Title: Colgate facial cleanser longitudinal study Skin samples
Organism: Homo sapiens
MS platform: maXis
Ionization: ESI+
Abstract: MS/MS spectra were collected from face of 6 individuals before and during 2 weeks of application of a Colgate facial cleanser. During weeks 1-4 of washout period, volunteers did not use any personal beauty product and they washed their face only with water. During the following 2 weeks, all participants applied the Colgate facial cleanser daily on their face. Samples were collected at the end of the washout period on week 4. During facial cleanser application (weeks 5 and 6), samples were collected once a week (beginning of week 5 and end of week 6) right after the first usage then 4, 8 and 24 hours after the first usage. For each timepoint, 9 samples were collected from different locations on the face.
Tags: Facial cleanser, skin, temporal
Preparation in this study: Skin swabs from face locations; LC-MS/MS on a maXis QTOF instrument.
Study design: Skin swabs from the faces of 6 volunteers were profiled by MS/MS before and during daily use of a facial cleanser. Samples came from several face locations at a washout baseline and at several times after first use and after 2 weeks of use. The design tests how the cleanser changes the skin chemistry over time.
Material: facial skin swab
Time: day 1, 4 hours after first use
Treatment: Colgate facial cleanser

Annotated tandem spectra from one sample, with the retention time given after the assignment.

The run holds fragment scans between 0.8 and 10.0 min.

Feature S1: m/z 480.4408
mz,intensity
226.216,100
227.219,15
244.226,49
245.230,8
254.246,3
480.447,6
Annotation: The ion is C30H58NO3+. (p = 0.98). Eluted at 555 s.

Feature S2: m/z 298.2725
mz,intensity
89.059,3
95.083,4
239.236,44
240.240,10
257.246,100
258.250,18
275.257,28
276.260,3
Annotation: The ion is C18H36NO2+. (p = 0.95). Eluted at 459 s.

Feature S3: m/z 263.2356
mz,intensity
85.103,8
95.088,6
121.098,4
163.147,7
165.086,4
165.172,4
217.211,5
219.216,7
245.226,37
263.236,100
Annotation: The ion is C18H31O+. (p = 0.99). Eluted at 449 s.

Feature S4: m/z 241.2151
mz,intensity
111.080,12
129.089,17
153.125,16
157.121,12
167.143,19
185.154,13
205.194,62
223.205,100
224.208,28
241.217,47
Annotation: C15H29O2+; most likely C15H28O2 as [M+H]+. No structure assigned. (p = 0.93). Eluted at 413 s.

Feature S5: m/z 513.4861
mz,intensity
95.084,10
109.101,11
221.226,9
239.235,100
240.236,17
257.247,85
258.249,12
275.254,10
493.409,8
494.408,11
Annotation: The ion is C32H65O4+. (p = 0.96). Eluted at 460 s.

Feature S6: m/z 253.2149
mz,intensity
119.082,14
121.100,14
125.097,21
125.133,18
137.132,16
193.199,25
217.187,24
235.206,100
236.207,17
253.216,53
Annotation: The ion is C16H29O2+. (p = 0.91). Eluted at 406 s.

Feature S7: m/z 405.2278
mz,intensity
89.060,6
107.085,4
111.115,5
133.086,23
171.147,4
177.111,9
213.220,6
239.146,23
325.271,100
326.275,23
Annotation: C18H38NaO6S+; most likely C18H38O6S as [M+Na]+. No structure assigned. (p = 0.94). Eluted at 401 s.
Ranked candidates for C18H38O6S [M+Na]+: 2-(2-tetradecoxyethoxy)ethyl hydrogen sulfate, CCCCCCCCCCCCCCOCCOCCOS(=O)(=O)O 0.43; [(9S,10S)-9,10-dihydroxyoctadecyl] hydrogen sulfate, CCCCCCCCC(O)C(O)CCCCCCCCOS(=O)(=O)O 0.03; none of these 0.54

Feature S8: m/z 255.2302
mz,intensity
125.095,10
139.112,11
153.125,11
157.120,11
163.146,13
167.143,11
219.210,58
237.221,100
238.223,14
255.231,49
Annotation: The ion is C16H31O2+. (p = 1.00). Eluted at 431 s.

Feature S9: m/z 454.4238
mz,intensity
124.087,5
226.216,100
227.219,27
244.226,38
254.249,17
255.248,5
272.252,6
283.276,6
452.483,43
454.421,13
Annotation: C28H56NO3+; most likely C28H55NO3 as [M+H]+. No structure assigned. Class: Fatty Acyls. (p = 0.96). Eluted at 550 s.
Ranked candidates for C28H55NO3 [M+H]+: CCCCCCCCCCCCCC(=O)OCCNC(=O)CCCCCCCCCCC (in silico) 0.16; N-dodecanoyl-N-(2-hydroxyethyl)tetradecanamide, CCCCCCCCCCCCCC(=O)N(CCO)C(=O)CCCCCCCCCCC 0.04; none of these 0.80

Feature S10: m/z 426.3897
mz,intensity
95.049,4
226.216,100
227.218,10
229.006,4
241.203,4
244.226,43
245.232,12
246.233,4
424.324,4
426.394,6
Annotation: C26H52NO3+; most likely C26H51NO3 as [M+H]+. No structure assigned. (p = 0.94). Eluted at 522 s.
Ranked candidates for C26H51NO3 [M+H]+: 2-(dodecanoylamino)ethyl dodecanoate, CCCCCCCCCCCC(=O)NCCOC(=O)CCCCCCCCCCC 0.14; CCCCCCCCCCCC(=O)N(CCO)C(=O)CCCCCCCCCCC (in silico) 0.08; none of these 0.78
